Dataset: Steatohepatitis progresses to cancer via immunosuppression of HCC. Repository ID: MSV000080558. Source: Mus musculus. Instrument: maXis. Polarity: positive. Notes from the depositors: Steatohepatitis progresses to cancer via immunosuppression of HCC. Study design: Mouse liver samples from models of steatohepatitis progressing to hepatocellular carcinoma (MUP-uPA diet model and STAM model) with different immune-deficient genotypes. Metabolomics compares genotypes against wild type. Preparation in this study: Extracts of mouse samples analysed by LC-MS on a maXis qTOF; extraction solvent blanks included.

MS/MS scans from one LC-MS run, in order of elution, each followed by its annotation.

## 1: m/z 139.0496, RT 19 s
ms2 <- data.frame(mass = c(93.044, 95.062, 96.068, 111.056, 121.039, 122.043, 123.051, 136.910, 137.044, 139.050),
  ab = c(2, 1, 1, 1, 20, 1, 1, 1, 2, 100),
  ann = c("C5H5N2+ (CH2O2 lost)", NA, NA, NA, "C6H5N2O+ (H2O lost)", NA, NA, NA, NA, "C6H7N2O2+ precursor"))
Call: C6H7N2O2+; most likely C6H6N2O2 as [M+H]+. No structure assigned. Estimated probability 0.98.
Chance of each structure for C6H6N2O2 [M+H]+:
  48% Urocanic acid, O=C(O)C=Cc1cnc[nH]1
  5% 2-aminonicotinic acid, Nc1ncccc1C(=O)O
  3% 4-aminonicotinic acid, Nc1ccncc1C(=O)O
  44% other

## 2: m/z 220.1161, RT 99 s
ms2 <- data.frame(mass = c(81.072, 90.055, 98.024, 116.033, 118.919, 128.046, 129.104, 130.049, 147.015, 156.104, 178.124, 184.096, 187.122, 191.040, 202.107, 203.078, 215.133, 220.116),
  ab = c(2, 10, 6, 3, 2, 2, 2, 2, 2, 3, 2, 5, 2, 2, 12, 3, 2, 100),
  ann = c(NA, "C3H8NO2+ (C6H10O3 lost)", "C4H4NO2+ (C5H14O3 lost)", "C4H6NO3+ (C5H12O2 lost)", NA, NA, NA, "C5H8NO3+ (C4H10O2 lost)", NA, NA, NA, "C9H14NO3+ (2 H2O lost)", NA, NA, "C9H16NO4+ (H2O lost)", NA, NA, "C9H18NO5+ precursor"))
Call: Composition C9H18NO5+; not identified further. Estimated probability 0.99.
Chance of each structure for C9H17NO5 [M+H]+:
  35% pantothenic acid, CC(C)(CO)C(O)C(=O)NCCC(=O)O
  6% Hyacinthacine c4, CC1C(O)C(O)C2C(O)C(O)C(CO)N12
  3% 2-[(2,4-dihydroxy-3,3-dimethylbutanoyl)amino]propanoic acid, CC(NC(=O)C(O)C(C)(C)CO)C(=O)O
  56% other

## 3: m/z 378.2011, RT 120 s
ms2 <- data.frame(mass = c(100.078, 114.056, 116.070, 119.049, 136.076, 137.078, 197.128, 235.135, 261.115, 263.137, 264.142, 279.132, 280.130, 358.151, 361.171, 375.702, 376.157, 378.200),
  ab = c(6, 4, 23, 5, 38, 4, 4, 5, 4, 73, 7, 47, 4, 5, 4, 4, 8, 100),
  ann = c(NA, "C5H8NO2+", "C5H10NO2+", "C8H7O+", "C8H10NO+", NA, "C10H17N2O2+ (C9H11NO3 lost)", NA, NA, "C14H19N2O3+ (C5H9NO2 lost)", NA, "C14H19N2O4+ (C5H9NO lost)", "C18H18NO2+ (CH10N2O3 lost)", NA, "C19H25N2O5+ (NH3 lost)", NA, NA, "C19H28N3O5+ precursor"))
Call: C19H28N3O5+; most likely C19H27N3O5 as [M+H]+. No structure assigned. Likely class: Carboxylic acids and derivatives. Estimated probability 0.94.
Chance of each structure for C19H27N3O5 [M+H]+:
  13% Val-Tyr-Pro, CC(C)C(N)C(=O)NC(Cc1ccc(O)cc1)C(=O)N1CCCC1C(=O)O
  4% Tyr-Val-Pro, CC(C)C(NC(=O)C(N)Cc1ccc(O)cc1)C(=O)N1CCCC1C(=O)O
  83% other

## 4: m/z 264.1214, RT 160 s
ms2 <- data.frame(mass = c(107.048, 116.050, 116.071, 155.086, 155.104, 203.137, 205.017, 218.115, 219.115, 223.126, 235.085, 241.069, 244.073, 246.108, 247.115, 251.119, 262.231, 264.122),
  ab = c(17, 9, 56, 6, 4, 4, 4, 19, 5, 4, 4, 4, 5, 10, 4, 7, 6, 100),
  ann = c("C7H7O+ (C7H11NO3 lost)", "C8H6N+ (C6H12O4 lost)", "C5H10NO2+ (C9H8O2 lost)", "C12H11+ (C2H7NO4 lost)", NA, NA, NA, "C13H16NO2+ (CH2O2 lost)", NA, NA, NA, NA, NA, NA, NA, NA, NA, "C14H18NO4+ precursor"))
Call: C14H18NO4+; most likely C14H17NO4 as [M+H]+. No structure assigned. Estimated probability 0.91.

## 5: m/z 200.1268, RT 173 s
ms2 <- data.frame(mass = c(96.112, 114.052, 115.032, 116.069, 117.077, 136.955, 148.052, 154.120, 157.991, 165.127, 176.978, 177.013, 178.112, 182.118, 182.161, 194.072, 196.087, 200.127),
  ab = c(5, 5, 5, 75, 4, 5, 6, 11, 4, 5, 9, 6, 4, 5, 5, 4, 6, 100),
  ann = c(NA, NA, NA, "C5H10NO2+ (C5H8O lost)", NA, NA, NA, NA, NA, NA, NA, NA, NA, "C10H16NO2+ (H2O lost)", NA, NA, NA, "C10H18NO3+ precursor"))
Call: C10H18NO3+; most likely C10H17NO3 as [M+H]+. No structure assigned. Likely class: Carboxylic acids and derivatives. Estimated probability 0.98.

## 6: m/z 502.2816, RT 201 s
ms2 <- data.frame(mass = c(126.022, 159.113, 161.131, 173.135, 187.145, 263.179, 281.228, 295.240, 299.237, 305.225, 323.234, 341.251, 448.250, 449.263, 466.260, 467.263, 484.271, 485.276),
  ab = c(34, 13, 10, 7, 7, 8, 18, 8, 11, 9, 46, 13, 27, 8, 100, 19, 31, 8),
  ann = c("C2H8NO3S+", NA, "C12H17+", "C10H21S+", NA, NA, "C18H33S+", "C22H31+", NA, "C23H29+ (C2H15NO7S lost)", "C23H31O+ (C2H13NO6S lost)", "C20H37O2S+ (C5H7NO5 lost)", "C25H38NO4S+ (3 H2O lost)", NA, "C25H40NO5S+ (2 H2O lost)", NA, "C25H42NO6S+ (H2O lost)", NA))
Call: C25H44NO7S+; most likely C25H43NO7S as [M+H]+. No structure assigned. Likely class: Steroids and steroid derivatives. Estimated probability 0.96.
Chance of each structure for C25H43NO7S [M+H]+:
  14% CC(CC(=O)NCCS(=O)(=O)O)C1CCC2C3C(O)C(O)C4CC(O)CCC4(C)C3CCC12C (in silico)
  6% CC(CC(=O)NCCS(=O)(=O)O)C1CCC2C3C(O)CC4CC(O)CCC4(C)C3CC(O)C12C
  80% other

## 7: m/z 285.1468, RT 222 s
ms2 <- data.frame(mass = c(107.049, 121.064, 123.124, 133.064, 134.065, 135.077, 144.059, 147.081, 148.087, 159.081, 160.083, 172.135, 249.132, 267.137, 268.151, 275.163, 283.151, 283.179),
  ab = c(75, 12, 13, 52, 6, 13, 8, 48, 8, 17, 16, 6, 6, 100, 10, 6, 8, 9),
  ann = c("C7H7O+ (C11H14O2 lost)", "C8H9O+ (C10H12O2 lost)", NA, "C9H9O+ (C9H12O2 lost)", NA, NA, NA, "C10H11O+ (C8H10O2 lost)", NA, NA, NA, NA, NA, "C18H19O2+ (H2O lost)", NA, NA, NA, NA))
Call: Composition C18H21O3+; not identified further. Estimated probability 1.00.
Chance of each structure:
  26% Enterodiol, OCC(Cc1cccc(O)c1)C(CO)Cc1cccc(O)c1 as [M+H-H2O]+
  6% Oc1cccc(CC2COCC2Cc2cccc(O)c2)c1 as [M+H]+
  68% other

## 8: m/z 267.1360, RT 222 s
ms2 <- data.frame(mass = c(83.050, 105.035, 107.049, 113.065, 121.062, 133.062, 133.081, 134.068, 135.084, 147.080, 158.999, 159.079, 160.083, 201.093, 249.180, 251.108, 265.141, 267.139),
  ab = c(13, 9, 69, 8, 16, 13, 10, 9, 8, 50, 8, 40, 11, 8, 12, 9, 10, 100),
  ann = c(NA, NA, "C7H7O+ (C11H12O lost)", NA, NA, NA, NA, NA, NA, "C10H11O+ (C8H8O lost)", NA, "C11H11O+ (C7H8O lost)", NA, NA, NA, NA, NA, "C18H19O2+ precursor"))
Call: Composition C18H19O2+; not identified further. Estimated probability 0.96.
Chance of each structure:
  22% Enterodiol, OCC(Cc1cccc(O)c1)C(CO)Cc1cccc(O)c1 as [M+H-2H2O]+
  4% 4-[(1Z)-3-(4-hydroxyphenyl)-3-methylpenta-1,4-dienyl]phenol, C=CC(C)(C=Cc1ccc(O)cc1)c1ccc(O)cc1 as [M+H]+
  74% other

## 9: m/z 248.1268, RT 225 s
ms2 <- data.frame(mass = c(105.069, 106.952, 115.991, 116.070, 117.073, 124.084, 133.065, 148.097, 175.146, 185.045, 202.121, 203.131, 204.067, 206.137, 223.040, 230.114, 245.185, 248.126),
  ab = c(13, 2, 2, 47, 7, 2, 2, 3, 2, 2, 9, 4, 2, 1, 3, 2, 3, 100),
  ann = c("C8H9+ (C6H9NO3 lost)", NA, NA, "C5H10NO2+ (C9H8O lost)", NA, NA, "C9H9O+ (C5H9NO2 lost)", NA, NA, NA, "C13H16NO+ (CH2O2 lost)", NA, NA, NA, NA, NA, NA, "C14H18NO3+ precursor"))
Call: C14H18NO3+; most likely C14H17NO3 as [M+H]+. No structure assigned. Likely class: Carboxylic acids and derivatives. Estimated probability 0.96.

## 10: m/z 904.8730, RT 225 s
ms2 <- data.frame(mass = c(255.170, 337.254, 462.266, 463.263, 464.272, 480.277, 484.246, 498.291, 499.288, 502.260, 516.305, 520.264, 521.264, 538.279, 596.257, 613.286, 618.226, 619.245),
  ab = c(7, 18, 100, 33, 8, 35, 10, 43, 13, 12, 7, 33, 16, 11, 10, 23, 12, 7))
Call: No annotation.

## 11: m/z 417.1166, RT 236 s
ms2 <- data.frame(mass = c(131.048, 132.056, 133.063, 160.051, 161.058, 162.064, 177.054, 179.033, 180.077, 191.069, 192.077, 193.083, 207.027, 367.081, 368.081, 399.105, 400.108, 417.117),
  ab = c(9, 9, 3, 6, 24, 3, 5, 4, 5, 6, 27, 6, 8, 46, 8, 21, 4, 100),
  ann = c("C9H7O+", NA, NA, NA, "C10H9O2+", NA, "C10H9O3+", "C9H7O4+", NA, "C11H11O3+", NA, NA, "C10H7O5+", "C20H15O7+ (CH6O2 lost)", NA, "C21H19O8+ (H2O lost)", NA, "C21H21O9+ precursor"))
Call: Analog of Cleomiscosin A (COc1cc(C2Oc3c(OC)cc4ccc(=O)oc4c3OC2CO)ccc1O); mass difference +30.0106, +CH2O. (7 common, 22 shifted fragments) Ion C21H21O9+, neutral C21H20O9. The formula is firmer than the structure.

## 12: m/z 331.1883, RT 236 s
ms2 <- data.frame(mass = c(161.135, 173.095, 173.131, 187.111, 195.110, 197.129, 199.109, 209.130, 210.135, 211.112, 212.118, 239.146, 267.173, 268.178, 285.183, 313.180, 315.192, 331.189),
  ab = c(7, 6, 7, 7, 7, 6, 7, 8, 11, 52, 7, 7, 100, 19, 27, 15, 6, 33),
  ann = c(NA, "C12H13O+ (C8H14O3 lost)", "C13H17+ (C7H10O4 lost)", "C13H15O+ (C7H12O3 lost)", NA, NA, "C14H15O+ (C6H12O3 lost)", "C16H17+ (C4H10O4 lost)", NA, NA, NA, NA, "C19H23O+ (CH2O2 + H2O lost)", NA, "C19H25O2+ (CH2O2 lost)", "C20H25O3+ (H2O lost)", NA, "C20H27O4+ precursor"))
Call: Composition C20H27O4+; not identified further. Estimated probability 0.99.
Chance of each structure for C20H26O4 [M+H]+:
  7% 15-Hydroxy-7-oxodehydroabietic acid, CC(C)(O)c1ccc2c(c1)C(=O)CC1C(C)(C(=O)O)CCCC21C
  5% C=C(CO)c1ccc2c(c1)C(O)CC1C(C)(C(=O)O)CCCC21C
  88% other

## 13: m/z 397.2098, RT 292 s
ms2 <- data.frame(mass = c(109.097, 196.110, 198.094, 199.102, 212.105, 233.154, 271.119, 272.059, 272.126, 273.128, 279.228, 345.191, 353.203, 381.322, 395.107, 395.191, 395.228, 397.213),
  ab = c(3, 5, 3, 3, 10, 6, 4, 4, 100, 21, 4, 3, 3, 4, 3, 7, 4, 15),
  ann = c(NA, "C14H14N+", NA, NA, "C14H14NO+ (C9H15NO3 lost)", "C15H21O2+ (C8H8N2O2 lost)", NA, NA, "C16H18NO3+ (C7H11NO lost)", NA, NA, NA, NA, NA, NA, NA, NA, "C23H29N2O4+ precursor"))
Call: Composition C23H29N2O4+; not identified further. Estimated probability 0.97.

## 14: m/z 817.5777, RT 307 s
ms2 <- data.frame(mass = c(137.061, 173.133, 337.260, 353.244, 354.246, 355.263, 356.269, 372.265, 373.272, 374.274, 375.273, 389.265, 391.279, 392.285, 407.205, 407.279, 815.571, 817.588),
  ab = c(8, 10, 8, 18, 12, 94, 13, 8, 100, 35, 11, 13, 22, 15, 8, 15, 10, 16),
  ann = c(NA, NA, NA, "C24H33O2+", NA, "C24H35O2+", NA, NA, "C24H37O3+", NA, "C20H39O6+", "C24H37O4+", "C24H39O4+", NA, "C22H31O7+", "C24H39O5+", NA, "C48H81O10+ precursor"))
Call: Composition C48H81O10+; not identified further. Estimated probability 0.94.

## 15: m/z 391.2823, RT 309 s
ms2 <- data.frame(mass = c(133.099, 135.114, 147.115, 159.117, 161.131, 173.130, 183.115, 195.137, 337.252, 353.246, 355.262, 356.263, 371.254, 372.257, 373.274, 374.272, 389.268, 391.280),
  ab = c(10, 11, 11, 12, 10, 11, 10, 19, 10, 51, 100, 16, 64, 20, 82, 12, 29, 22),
  ann = c(NA, NA, "C11H15+", "C12H15+", "C12H17+", NA, "C14H15+", "C12H19O2+ (C12H20O2 lost)", "C24H33O+ (3 H2O lost)", NA, "C24H35O2+ (2 H2O lost)", NA, NA, NA, "C24H37O3+ (H2O lost)", NA, NA, "C24H39O4+ precursor"))
Call: Composition C24H39O4+; not identified further. Likely class: Steroids and steroid derivatives. Estimated probability 1.00.

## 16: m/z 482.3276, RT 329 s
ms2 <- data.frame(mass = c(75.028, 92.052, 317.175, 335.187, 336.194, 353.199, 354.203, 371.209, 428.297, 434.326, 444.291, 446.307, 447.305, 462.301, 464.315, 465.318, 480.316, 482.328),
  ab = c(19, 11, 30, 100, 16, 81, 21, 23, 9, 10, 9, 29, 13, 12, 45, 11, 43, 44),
  ann = c(NA, "C3H10NS+", "C16H29O4S+ (C11H19N lost)", NA, NA, NA, NA, NA, "C27H42NOS+ (3 H2O lost)", NA, NA, "C27H44NO2S+ (2 H2O lost)", NA, NA, "C27H46NO3S+ (H2O lost)", NA, NA, "C27H48NO4S+ precursor"))
Call: C27H48NO4S+; most likely C27H47NO4S as [M+H]+. No structure assigned. Likely class: Steroids and steroid derivatives. Estimated probability 0.93.
Chance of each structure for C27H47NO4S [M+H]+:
  26% CSCCNC(=O)CCC(C)C1CCC2C3C(O)C(O)C4CC(O)CCC4(C)C3CCC12C
  11% CSCCNC(=O)CCC(C)C1CCC2C3C(O)CC4CC(O)CCC4(C)C3CC(O)C12C
  7% CSCCNC1CCC2(C)C(C1)CC(O)C1C2CC(O)C2(C)C(C(C)CCC(=O)O)CCC12
  56% other

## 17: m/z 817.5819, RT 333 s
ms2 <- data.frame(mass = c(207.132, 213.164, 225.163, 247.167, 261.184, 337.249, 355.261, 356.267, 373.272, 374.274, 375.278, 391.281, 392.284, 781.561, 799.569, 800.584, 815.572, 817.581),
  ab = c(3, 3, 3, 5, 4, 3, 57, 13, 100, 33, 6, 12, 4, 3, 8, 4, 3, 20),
  ann = c(NA, NA, NA, "C16H23O2+", NA, NA, "C24H35O2+", NA, "C24H37O3+", NA, NA, "C24H39O4+", NA, NA, "C48H79O9+ (H2O lost)", NA, NA, "C48H81O10+ precursor"))
Call: Composition C48H81O10+; not identified further. Likely class: Steroids and steroid derivatives. Estimated probability 1.00.
Chance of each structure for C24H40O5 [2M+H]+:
  30% cholic acid, CC(CCC(=O)O)C1CCC2C3C(O)CC4CC(O)CCC4(C)C3CC(O)C12C
  70% other

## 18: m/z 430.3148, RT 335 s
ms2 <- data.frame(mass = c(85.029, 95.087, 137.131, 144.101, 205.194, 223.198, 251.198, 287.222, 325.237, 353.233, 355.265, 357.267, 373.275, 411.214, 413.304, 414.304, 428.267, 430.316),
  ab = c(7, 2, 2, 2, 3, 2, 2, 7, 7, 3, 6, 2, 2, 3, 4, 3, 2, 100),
  ann = c("C4H5O2+", NA, "C10H17+", "C7H14NO2+", "C15H25+", NA, "C16H27O2+ (C7H17NO4 lost)", NA, "C19H33O4+ (C4H11NO2 lost)", "C20H33O5+ (C3H11NO lost)", NA, NA, NA, NA, NA, NA, NA, "C23H44NO6+ precursor"))
Call: Fragments are those of a acylcarnitine. Mass fits CAR 16:1;O2, C23H43NO6, as [M+H]+.

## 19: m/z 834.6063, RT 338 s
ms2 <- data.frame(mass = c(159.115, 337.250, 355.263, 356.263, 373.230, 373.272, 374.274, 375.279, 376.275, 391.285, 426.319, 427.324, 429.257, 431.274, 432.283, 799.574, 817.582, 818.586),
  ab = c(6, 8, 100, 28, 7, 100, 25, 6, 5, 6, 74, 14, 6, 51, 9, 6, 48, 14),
  ann = c(NA, "C24H33O+", "C24H35O2+", NA, NA, "C24H37O3+", NA, NA, NA, NA, "C24H44NO5+", NA, "C33H33+", NA, NA, NA, "C48H81O10+ (NH3 lost)", NA))
Call: Composition C48H84NO10+; not identified further. Likely class: Steroids and steroid derivatives. Estimated probability 0.97.

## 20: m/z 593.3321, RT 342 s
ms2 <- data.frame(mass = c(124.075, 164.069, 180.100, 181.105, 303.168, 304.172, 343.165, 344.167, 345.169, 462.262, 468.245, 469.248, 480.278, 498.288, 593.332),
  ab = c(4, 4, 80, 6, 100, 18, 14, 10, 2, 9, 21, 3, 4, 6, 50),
  ann = c("C7H10NO+", "C9H10NO2+", "C10H14NO2+", NA, "C17H23N2O3+", NA, NA, NA, NA, "C29H36NO4+ (C4H9N3O2 lost)", "C26H34N3O5+ (C7H11NO lost)", NA, NA, NA, "C33H45N4O6+ precursor"))
Call: C33H45N4O6+; most likely C33H44N4O6 as [M+H]+. No structure assigned. Likely class: Tetrapyrroles and derivatives. Estimated probability 0.98.
Chance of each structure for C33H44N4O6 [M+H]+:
  47% Urobilinogen, CCC1=C(C)C(Cc2[nH]c(Cc3[nH]c(CC4NC(=O)C(C)=C4CC)c(C)c3CCC(=O)O)c(CCC(=O)O)c2C)NC1=O
  14% CCC1=C(C)C(Cc2[nH]c(Cc3[nH]c(CC4NC(=O)C(CC)=C4C)c(C)c3CCC(=O)O)c(CCC(=O)O)c2C)NC1=O
  39% other

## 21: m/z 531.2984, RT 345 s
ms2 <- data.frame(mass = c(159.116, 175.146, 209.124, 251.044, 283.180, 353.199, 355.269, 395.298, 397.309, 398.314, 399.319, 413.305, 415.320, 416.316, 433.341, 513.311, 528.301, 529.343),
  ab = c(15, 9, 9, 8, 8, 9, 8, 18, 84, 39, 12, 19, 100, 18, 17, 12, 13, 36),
  ann = c("C12H15+", "C13H19+", NA, NA, NA, "C16H33O6S+ (C11H14O2 lost)", NA, NA, "C24H45O2S+ (C3H2O6 lost)", NA, NA, "C24H45O3S+ (C3H2O5 lost)", "C24H47O3S+ (C3O5 lost)", NA, NA, NA, NA, NA))
Call: Composition C27H47O8S+; not identified further. Likely class: Steroids and steroid derivatives. Estimated probability 0.91.
Chance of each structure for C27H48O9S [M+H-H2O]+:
  30% 5beta-scymnol sulfate, CC(CCC(O)C(CO)COS(=O)(=O)O)C1CCC2C3C(O)CC4CC(O)CCC4(C)C3CC(O)C12C
  70% other

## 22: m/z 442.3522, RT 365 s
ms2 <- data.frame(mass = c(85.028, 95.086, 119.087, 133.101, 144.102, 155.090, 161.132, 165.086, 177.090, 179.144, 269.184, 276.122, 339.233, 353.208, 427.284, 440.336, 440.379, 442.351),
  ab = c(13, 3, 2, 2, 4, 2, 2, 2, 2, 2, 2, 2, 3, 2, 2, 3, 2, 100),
  ann = c("C4H5O2+", "C7H11+", NA, "C10H13+", "C7H14NO2+", NA, "C12H17+", NA, "C11H13O2+", NA, NA, NA, NA, NA, NA, NA, NA, "C25H48NO5+ precursor"))
Call: [M+H]+ of CAR 18:1;O, C25H47NO5 (rule-based lipid annotation).

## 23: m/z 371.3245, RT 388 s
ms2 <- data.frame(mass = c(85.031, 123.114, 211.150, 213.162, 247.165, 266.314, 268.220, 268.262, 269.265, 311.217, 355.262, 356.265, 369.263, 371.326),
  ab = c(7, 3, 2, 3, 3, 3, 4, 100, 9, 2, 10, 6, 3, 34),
  ann = c(NA, NA, NA, NA, NA, NA, NA, "C17H34NO+ (C4H9NO2 lost)", NA, NA, NA, NA, NA, "C21H43N2O3+ precursor"))
Call: Composition C21H43N2O3+; not identified further. Estimated probability 0.98.

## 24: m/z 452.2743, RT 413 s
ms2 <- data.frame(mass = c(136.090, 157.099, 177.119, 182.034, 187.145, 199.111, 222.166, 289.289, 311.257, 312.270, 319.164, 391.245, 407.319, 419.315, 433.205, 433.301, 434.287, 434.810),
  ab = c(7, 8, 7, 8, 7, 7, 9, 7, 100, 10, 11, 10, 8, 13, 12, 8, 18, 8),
  ann = c(NA, "C12H13+", NA, NA, NA, "C14H15O+", NA, NA, "C19H35O3+ (C2H8NO4P lost)", NA, "C15H28O5P+ (C6H15NO2 lost)", NA, NA, NA, NA, NA, NA, NA))
Call: lysophosphatidylethanolamine; LPE 16:1; C21H42NO7P; [M+H]+.

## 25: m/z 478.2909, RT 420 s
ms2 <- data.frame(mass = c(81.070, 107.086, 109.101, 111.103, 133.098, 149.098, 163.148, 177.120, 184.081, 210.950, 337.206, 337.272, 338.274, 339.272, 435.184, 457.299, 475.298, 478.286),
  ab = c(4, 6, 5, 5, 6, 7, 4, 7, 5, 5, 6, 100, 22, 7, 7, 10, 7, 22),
  ann = c("C6H9+", NA, "C8H13+", NA, NA, NA, "C12H19+", NA, NA, NA, NA, "C21H37O3+ (C2H8NO4P lost)", NA, NA, NA, NA, NA, "C23H45NO7P+ precursor"))
Call: Lipid: LPE 18:2 (C23H44NO7P, [M+H]+).

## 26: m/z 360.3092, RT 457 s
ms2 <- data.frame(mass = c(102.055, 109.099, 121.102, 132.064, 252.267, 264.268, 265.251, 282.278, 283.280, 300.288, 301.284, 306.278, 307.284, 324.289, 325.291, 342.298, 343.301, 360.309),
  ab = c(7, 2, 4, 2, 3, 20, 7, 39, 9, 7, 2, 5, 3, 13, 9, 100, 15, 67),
  ann = c("C4H8NO2+", NA, "C9H13+", "C5H10NO3+", "C17H34N+ (C3H8O4 lost)", "C18H34N+ (C2H8O4 lost)", "C18H33O+ (C2H9NO3 lost)", "C18H36NO+ (C2H6O3 lost)", NA, "C18H38NO2+ (C2H4O2 lost)", NA, "C20H36NO+ (3 H2O lost)", NA, "C20H38NO2+ (2 H2O lost)", NA, "C20H40NO3+ (H2O lost)", NA, "C20H42NO4+ precursor"))
Call: C20H41NO4, [M+H]+: Cer 20:0;O3 or an isomer (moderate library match). Compound class: ceramide.

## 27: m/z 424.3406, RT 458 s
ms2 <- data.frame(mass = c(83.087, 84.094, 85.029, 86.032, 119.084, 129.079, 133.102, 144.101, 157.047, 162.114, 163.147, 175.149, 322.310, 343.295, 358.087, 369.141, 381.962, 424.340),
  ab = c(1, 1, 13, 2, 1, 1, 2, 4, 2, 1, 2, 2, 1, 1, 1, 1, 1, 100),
  ann = c(NA, NA, "C4H5O2+", NA, "C9H11+", NA, NA, "C7H14NO2+", NA, NA, "C12H19+", "C13H19+", "C21H40NO+ (C4H6O3 lost)", "C24H39O+ (CH7NO3 lost)", NA, NA, NA, "C25H46NO4+ precursor"))
Call: Composition C25H46NO4+; not identified further. Likely class: Fatty Acyls. Estimated probability 0.95.

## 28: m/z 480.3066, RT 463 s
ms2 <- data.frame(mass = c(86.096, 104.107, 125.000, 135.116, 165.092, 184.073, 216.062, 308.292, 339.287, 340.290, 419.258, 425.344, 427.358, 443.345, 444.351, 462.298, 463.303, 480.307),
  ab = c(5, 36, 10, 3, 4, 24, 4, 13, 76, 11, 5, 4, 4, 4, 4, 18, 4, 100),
  ann = c("C5H12N+", "C5H14NO+", "C2H6O4P+", NA, NA, NA, "C5H15NO6P+", "C20H38NO+ (C3H9O6P lost)", "C21H39O3+ (C2H8NO4P lost)", NA, NA, NA, NA, NA, NA, "C23H45NO6P+ (H2O lost)", NA, "C23H47NO7P+ precursor"))
Call: Composition C23H47NO7P+; not identified further. Likely class: Glycerophospholipids. Estimated probability 1.00.

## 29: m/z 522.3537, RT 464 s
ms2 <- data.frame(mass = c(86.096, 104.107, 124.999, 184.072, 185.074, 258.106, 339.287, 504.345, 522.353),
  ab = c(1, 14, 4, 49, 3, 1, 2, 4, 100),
  ann = c(NA, "C5H14NO+", "C2H6O4P+", "C5H15NO4P+", NA, NA, NA, "C26H51NO6P+ (H2O lost)", "C26H53NO7P+ precursor"))
Call: Lipid: LPC 18:1 (C26H52NO7P, [M+H]+).
